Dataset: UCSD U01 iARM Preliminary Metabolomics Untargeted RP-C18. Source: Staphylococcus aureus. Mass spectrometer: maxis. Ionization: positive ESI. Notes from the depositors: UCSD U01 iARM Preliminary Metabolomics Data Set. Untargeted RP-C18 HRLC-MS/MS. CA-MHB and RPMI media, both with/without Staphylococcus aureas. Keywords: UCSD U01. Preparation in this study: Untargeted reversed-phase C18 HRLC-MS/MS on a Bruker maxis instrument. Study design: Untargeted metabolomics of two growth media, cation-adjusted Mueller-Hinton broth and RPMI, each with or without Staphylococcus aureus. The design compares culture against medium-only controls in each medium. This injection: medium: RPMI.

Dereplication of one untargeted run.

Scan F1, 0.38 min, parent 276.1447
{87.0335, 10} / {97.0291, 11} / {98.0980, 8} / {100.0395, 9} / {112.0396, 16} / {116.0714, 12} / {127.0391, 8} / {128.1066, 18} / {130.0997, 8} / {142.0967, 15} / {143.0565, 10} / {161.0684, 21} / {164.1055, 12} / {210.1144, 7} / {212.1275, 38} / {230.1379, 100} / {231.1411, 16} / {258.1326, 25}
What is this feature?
The ion is C12H22NO6+. Class: Carboxylic acids and derivatives. Confidence 1.00.
Peak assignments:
- 97.0291 C5H5O2+
- 98.0980 C6H12N+
- 100.0395 C4H6NO2+
- 112.0396 C5H6NO2+
- 116.0714 C5H10NO2+
- 127.0391 C6H7O3+
- 128.1066 C7H14NO+
- 210.1144 C11H16NO3+ (CH6O3 lost)
- 212.1275 C11H18NO3+ (CH2O2 + H2O lost)
- 230.1379 C11H20NO4+ (CH2O2 lost)
- 258.1326 C12H20NO5+ (H2O lost)
Possible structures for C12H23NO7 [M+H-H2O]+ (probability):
- CC(C)CC(NCC(=O)C(O)C(O)C(O)CO)C(=O)O, p=0.17
- CC(C)CC(NC(C=O)C(O)C(O)C(O)CO)C(=O)O, p=0.16
- other, p=0.67

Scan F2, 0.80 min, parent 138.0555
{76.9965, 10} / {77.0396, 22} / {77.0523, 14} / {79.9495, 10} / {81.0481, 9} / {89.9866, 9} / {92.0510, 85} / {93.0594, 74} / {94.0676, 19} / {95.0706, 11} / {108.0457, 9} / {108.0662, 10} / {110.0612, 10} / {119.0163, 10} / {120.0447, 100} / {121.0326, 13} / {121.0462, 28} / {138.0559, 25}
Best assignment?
The ion is C7H8NO2+. Confidence 1.00.
Peak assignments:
- 77.0396 C6H5+ (CH3NO2 lost)
- 92.0510 C6H6N+ (CH2O2 lost)
- 108.0457 C6H6NO+ (CH2O lost)
- 110.0612 C6H8NO+ (CO lost)
- 120.0447 C7H6NO+ (H2O lost)
- 138.0559 C7H8NO2+ precursor

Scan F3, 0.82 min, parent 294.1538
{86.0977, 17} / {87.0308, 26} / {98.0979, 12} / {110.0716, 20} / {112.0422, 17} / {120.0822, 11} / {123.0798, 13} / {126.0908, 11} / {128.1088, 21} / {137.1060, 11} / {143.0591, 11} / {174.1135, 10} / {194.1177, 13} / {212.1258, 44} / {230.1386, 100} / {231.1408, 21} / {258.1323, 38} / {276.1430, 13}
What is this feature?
C12H24NO7+; most likely C12H23NO7 as [M+H]+. No structure assigned. Confidence 0.95.
Peak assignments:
- 86.0977 C5H12N+
- 98.0979 C6H12N+
- 120.0822 C8H10N+
- 123.0798 C8H11O+
- 126.0908 C7H12NO+
- 128.1088 C7H14NO+
- 174.1135 C8H16NO3+
- 194.1177 C11H16NO2+
- 230.1386 C11H20NO4+ (CH2O2 + H2O lost)
- 258.1323 C12H20NO5+ (2 H2O lost)
- 276.1430 C12H22NO6+ (H2O lost)
Possible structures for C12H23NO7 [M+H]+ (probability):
- CCC(C)C(NC(C=O)C(O)C(O)C(O)CO)C(=O)O (in silico), p=0.13
- CC(C)CC(NC(C=O)C(O)C(O)C(O)CO)C(=O)O, p=0.10
- other, p=0.77

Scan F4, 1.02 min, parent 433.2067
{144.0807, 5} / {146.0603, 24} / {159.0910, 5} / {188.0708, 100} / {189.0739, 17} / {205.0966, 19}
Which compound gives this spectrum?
C21H29N4O6+; most likely C21H28N4O6 as [M+H]+. No structure assigned. Confidence 0.98.
Peak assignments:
- 144.0807 C10H10N+
- 146.0603 C9H8NO+
- 159.0910 C10H11N2+
- 188.0708 C11H10NO2+
- 205.0966 C11H13N2O2+

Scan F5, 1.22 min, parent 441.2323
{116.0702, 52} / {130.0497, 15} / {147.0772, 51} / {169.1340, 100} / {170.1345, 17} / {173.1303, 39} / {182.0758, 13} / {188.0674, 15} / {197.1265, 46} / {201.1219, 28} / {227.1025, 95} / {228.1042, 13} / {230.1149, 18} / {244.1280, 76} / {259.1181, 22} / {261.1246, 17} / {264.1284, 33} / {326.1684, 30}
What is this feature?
C20H33N4O7+; most likely C20H32N4O7 as [M+H]+. No structure assigned. Confidence 0.93.
Peak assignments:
- 116.0702 C5H10NO2+
- 130.0497 C5H8NO3+
- 147.0772 C5H11N2O3+
- 169.1340 C9H17N2O+
- 173.1303 C8H17N2O2+
- 182.0758 C4H12N3O5+
- 188.0674 C6H10N3O4+
- 197.1265 C5H17N4O4+
- 201.1219 C9H17N2O3+
- 227.1025 C10H15N2O4+
- 230.1149 C9H16N3O4+
- 244.1280 C10H18N3O4+
- 259.1181 C12H19O6+
- 261.1246 C14H17N2O3+
Possible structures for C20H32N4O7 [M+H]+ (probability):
- CC(C)C(NC(=O)C1CCCN1)C(=O)NC(CCC(=O)O)C(=O)N1CCCC1C(=O)O (in silico), p=0.14
- other, p=0.86

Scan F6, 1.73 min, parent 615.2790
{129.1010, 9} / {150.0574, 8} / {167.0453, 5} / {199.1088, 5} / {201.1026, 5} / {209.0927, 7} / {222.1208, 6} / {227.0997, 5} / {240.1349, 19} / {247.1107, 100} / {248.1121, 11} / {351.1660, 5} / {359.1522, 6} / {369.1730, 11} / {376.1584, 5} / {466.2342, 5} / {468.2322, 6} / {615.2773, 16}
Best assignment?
C26H43N6O9S+; most likely C26H42N6O9S as [M+H]+. No structure assigned. Class: Polypeptides. Confidence 0.93.
Peak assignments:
- 167.0453 C7H7N2O3+
- 199.1088 C9H15N2O3+
- 201.1026 C12H13N2O+
- 209.0927 C10H13N2O3+
- 222.1208 C6H16N5O4+
- 227.0997 C5H15N4O6+
- 240.1349 C11H18N3O3+
- 615.2773 C26H43N6O9S+ precursor
Possible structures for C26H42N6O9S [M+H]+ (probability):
- CSCCC(NC(=O)C1CCCN1C(=O)C(CCC(=O)O)NC(=O)C(CCCCN)NC(=O)C1CCC(=O)N1)C(=O)O (in silico), p=0.23
- other, p=0.77

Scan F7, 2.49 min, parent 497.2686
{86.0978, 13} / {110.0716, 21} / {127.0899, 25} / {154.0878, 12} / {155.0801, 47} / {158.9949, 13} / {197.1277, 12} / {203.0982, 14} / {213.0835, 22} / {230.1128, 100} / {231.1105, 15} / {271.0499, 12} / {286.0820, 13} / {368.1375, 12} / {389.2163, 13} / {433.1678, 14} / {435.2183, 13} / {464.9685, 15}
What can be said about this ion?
No annotation.

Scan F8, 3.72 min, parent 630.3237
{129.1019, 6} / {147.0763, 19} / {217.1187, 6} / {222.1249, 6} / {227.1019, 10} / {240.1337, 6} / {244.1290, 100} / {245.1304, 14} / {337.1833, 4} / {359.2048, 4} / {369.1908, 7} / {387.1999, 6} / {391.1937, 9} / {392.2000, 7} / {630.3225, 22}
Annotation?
C30H44N7O8+; most likely C30H43N7O8 as [M+H]+. No structure assigned. Class: Polypeptides. Confidence 0.96.
Peak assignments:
- 129.1019 C6H13N2O+
- 147.0763 C5H11N2O3+
- 222.1249 C11H16N3O2+
- 630.3225 C30H44N7O8+ precursor
Possible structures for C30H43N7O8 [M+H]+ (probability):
- NCCCCC(NC(=O)C1CCC(=O)N1)C(=O)NC(Cc1ccccc1)C(=O)N1CCCC1C(=O)NC(CCC(N)=O)C(=O)O (in silico), p=0.23
- other, p=0.77

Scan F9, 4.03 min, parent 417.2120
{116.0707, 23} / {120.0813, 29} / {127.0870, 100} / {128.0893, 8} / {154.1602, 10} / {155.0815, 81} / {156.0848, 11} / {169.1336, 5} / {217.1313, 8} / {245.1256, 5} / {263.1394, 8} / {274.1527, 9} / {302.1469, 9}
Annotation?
C21H29N4O5+; most likely C21H28N4O5 as [M+H]+. No structure assigned. Class: Polypeptides. Confidence 0.94.
Peak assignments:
- 116.0707 C5H10NO2+
- 120.0813 C8H10N+
- 127.0870 C6H11N2O+
- 154.1602 C10H20N+
- 155.0815 C7H11N2O2+
- 169.1336 C9H17N2O+
- 217.1313 C8H17N4O3+
- 245.1256 C9H17N4O4+
- 263.1394 C14H19N2O3+
Possible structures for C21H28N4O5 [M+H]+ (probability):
- NCC(=O)N1CCCC1C(=O)NC(Cc1ccccc1)C(=O)N1CCCC1C(=O)O (in silico), p=0.21
- other, p=0.79

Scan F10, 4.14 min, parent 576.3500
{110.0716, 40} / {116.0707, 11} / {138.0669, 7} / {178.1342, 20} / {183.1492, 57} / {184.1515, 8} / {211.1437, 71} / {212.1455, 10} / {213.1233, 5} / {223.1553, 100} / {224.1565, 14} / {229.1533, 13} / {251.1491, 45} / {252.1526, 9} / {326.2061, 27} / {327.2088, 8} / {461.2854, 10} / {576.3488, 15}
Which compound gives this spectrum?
C28H46N7O6+; most likely C28H45N7O6 as [M+H]+. No structure assigned. Class: Polypeptides. Confidence 0.99.
Peak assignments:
- 110.0716 C5H8N3+
- 116.0707 C5H10NO2+
- 138.0669 C6H8N3O+
- 178.1342 C10H16N3+
- 183.1492 C10H19N2O+
- 211.1437 C11H19N2O2+
- 213.1233 C10H17N2O3+
- 229.1533 C11H21N2O3+
- 461.2854 C23H37N6O4+
- 576.3488 C28H46N7O6+ precursor
Possible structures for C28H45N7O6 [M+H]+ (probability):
- CC(C)CC(NC(=O)C1CCCN1C(=O)C(CC(C)C)NC(=O)C(N)Cc1cnc[nH]1)C(=O)N1CCCC1C(=O)O, p=0.13
- CCC(C)C(NC(=O)C1CCCN1C(=O)C(NC(=O)C(N)Cc1cnc[nH]1)C(C)CC)C(=O)N1CCCC1C(=O)O (in silico), p=0.04
- CCC(C)C(NC(=O)C(N)Cc1cnc[nH]1)C(=O)N1CCCC1C(=O)NC(CC(C)C)C(=O)N1CCCC1C(=O)O (in silico), p=0.03
- other, p=0.80

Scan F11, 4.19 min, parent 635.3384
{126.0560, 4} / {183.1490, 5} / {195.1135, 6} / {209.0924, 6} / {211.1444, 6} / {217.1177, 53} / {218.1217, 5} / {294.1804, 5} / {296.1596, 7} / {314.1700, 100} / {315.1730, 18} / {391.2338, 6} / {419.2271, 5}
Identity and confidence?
C30H47N6O9+; most likely C30H46N6O9 as [M+H]+. No structure assigned. Class: Polypeptides. Confidence 0.92.
Peak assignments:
- 126.0560 C6H8NO2+
- 183.1490 C10H19N2O+
- 195.1135 C10H15N2O2+
- 209.0924 C10H13N2O3+
- 211.1444 C11H19N2O2+
Possible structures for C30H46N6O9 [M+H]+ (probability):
- CC(C)CC(NC(=O)C1CCCN1C(=O)C1CCC(=O)N1)C(=O)N1CCCC1C(=O)N1CCCC1C(=O)NC(C(=O)O)C(C)O (in silico), p=0.13
- CCC(C)C(NC(=O)C1CCCN1C(=O)C1CCC(=O)N1)C(=O)N1CCCC1C(=O)N1CCCC1C(=O)NC(C(=O)O)C(C)O (in silico), p=0.03
- other, p=0.84

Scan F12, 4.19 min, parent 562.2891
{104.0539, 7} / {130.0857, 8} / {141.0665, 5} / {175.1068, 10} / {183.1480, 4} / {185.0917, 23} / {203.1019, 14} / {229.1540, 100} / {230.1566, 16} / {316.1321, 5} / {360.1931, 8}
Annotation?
C24H44N5O8S+; most likely C24H43N5O8S as [M+H]+. No structure assigned. Confidence 0.91.
Peak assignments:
- 104.0539 C4H10NS+
- 130.0857 C6H12NO2+
- 141.0665 C6H9N2O2+
- 185.0917 C8H13N2O3+
- 229.1540 C11H21N2O3+
